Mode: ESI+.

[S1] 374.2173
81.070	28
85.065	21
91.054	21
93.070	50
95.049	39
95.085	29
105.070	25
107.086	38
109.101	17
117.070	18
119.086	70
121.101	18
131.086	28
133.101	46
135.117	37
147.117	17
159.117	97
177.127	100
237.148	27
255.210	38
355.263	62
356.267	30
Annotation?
Fragments: 177.127 C12H17O+, 159.117 C12H15+, 119.086 C9H11+, 107.086 C8H11+, 95.049 C6H7O+, 93.070 C7H9+. Ion C18H32NO7+, likely [M+NH4]+ of C18H28O7; structure open. Estimated probability 0.95. RT 4.7 min.

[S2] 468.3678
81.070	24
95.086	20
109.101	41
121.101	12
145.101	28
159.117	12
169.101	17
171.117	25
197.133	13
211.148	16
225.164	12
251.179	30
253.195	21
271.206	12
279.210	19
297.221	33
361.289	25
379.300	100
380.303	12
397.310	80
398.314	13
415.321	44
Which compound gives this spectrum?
Fragments: 415.321 C27H43O3+, 397.310 C27H41O2+, 379.300 C27H39O+. Ion C27H50NO5+, likely [M+NH4]+ of C27H46O5; structure open. Class: Steroids and steroid derivatives. Estimated probability 0.95. RT 4.7 min.

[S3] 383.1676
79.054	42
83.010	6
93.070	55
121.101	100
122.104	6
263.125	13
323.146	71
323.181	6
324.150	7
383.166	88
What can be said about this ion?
Ion C17H28NaO8+, likely [M+Na]+ of C17H28O8; structure open. Class: Carboxylic acids and derivatives. Estimated probability 0.97. RT 4.8 min.
Chance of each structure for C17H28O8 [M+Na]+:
0.06 4,6,8-triacetyloxynonan-2-yl acetate, CC(=O)OC(C)CC(CC(CC(C)OC(C)=O)OC(C)=O)OC(C)=O
0.04 [(2R,3R,4R,5S)-3,4,5-triacetyloxynonan-2-yl] acetate, CCCCC(OC(C)=O)C(OC(C)=O)C(OC(C)=O)C(C)OC(C)=O
0.90 something else

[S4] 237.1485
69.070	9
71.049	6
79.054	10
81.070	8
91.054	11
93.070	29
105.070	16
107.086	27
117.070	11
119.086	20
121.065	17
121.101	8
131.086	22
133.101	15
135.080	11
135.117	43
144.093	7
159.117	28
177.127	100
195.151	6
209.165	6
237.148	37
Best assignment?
Level 3: related to the [M+H]+ ion of Jasmonic acid, CCC=CCC1C(=O)CCC1CC(=O)O, with +C2H2 (+26.0157 Da). So [M+H]+ of C14H20O3. The link is tentative. RT 4.8 min.

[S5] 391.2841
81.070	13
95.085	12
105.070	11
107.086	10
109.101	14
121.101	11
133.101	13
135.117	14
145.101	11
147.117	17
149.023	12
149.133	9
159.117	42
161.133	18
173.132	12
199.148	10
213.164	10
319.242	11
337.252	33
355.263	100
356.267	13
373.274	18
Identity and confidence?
Ion C24H39O4+, likely [M+H]+ of C24H38O4; structure open. Class: Steroids and steroid derivatives. Estimated probability 0.80. RT 4.8 min.
Chance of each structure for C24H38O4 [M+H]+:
0.09 CC(CCC(=O)O)C1CCC2C3CC(=O)C4CC(O)CCC4(C)C3CCC12C
0.05 3beta,7beta-Dihydroxychol-5-en-24-oic Acid, CC(CCC(=O)O)C1CCC2C3C(O)C=C4CC(O)CCC4(C)C3CCC12C
0.86 something else

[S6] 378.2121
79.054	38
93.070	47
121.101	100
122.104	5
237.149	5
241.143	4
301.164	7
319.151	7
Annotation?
Ion C17H32NO8+, likely [M+NH4]+ of C17H28O8; structure open. Class: Carboxylic acids and derivatives. Estimated probability 0.99. RT 4.8 min.
Chance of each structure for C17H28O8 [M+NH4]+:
0.21 4,6,8-triacetyloxynonan-2-yl acetate, CC(=O)OC(C)CC(CC(CC(C)OC(C)=O)OC(C)=O)OC(C)=O
0.14 [5-acetyloxy-3,3-bis(2-acetyloxyethyl)pentyl] acetate, CC(=O)OCCC(CCOC(C)=O)(CCOC(C)=O)CCOC(C)=O
0.06 [(2R,3R,4R,5S)-3,4,5-triacetyloxynonan-2-yl] acetate, CCCCC(OC(C)=O)C(OC(C)=O)C(OC(C)=O)C(C)OC(C)=O
0.59 something else

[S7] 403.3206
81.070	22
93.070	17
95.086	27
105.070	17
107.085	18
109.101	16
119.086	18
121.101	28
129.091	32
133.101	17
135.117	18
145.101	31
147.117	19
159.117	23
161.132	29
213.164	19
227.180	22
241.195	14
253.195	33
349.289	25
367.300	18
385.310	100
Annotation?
Composition C26H43O3+; not identified further. Class: Steroids and steroid derivatives. Estimated probability 1.00. RT 4.8 min.

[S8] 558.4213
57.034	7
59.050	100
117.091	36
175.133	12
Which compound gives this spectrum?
Best structure, with high confidence: PPG (9), CC(O)COC(C)COC(C)COC(C)COC(C)COC(C)COC(C)COC(C)COC(C)CO (C27H56O10, [M+NH4]+). Class: Organooxygen compounds. Estimated probability 0.97. RT 4.8 min.
Chance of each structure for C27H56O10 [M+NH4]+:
0.97 PPG (9), CC(O)COC(C)COC(C)COC(C)COC(C)COC(C)COC(C)COC(C)COC(C)CO
0.03 something else

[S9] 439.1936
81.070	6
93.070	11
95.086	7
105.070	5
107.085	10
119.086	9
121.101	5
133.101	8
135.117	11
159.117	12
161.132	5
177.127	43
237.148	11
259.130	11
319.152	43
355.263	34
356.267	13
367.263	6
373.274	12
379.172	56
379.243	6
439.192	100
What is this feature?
Assigned ions: 379.172 C18H28NaO7+, 319.152 C16H24NaO5+, 177.127 C12H17O+. Ion C20H32NaO9+, likely [M+Na]+ of C20H32O9; structure open. Estimated probability 0.95. RT 4.9 min.

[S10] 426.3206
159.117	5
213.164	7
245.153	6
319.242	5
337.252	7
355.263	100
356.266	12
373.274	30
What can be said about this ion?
Fragments: 373.274 C24H37O3+, 355.263 C24H35O2+, 337.252 C24H33O+. [M+NH4]+, C24H40O5, CC(CCC(=O)O)C1CCC2C3C(O)CC4CC(O)CCC4(C)C3CC(O)C12C, cholic acid [level 2]. Class: Steroids and steroid derivatives. RT 4.9 min.

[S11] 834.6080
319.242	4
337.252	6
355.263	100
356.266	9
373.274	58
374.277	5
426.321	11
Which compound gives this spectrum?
Main product ions: 426.321 C24H44NO5+, 373.274 C24H37O3+, 355.263 C24H35O2+. Composition C48H84NO10+; not identified further. Estimated probability 0.95. RT 4.9 min.

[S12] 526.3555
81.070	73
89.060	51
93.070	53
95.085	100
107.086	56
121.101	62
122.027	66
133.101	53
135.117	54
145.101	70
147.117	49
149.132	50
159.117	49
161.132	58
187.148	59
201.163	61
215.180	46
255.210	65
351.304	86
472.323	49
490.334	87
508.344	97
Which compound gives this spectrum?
Fragment formulas: 508.344 C29H50NO4S+, 95.085 C7H11+. Ion C29H52NO5S+, likely [M+H]+ of C29H51NO5S; structure open. Class: Steroids and steroid derivatives. Estimated probability 0.92. RT 5.0 min.

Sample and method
Source: Homo sapiens
MS platform: Q Exactive
Study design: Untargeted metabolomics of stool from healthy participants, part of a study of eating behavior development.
Extract: ethanol-water (9:1)
Clinical group: healthy
Material: stool
Method: C18 RP-UHPLC, Q Exactive, positive mode
Project: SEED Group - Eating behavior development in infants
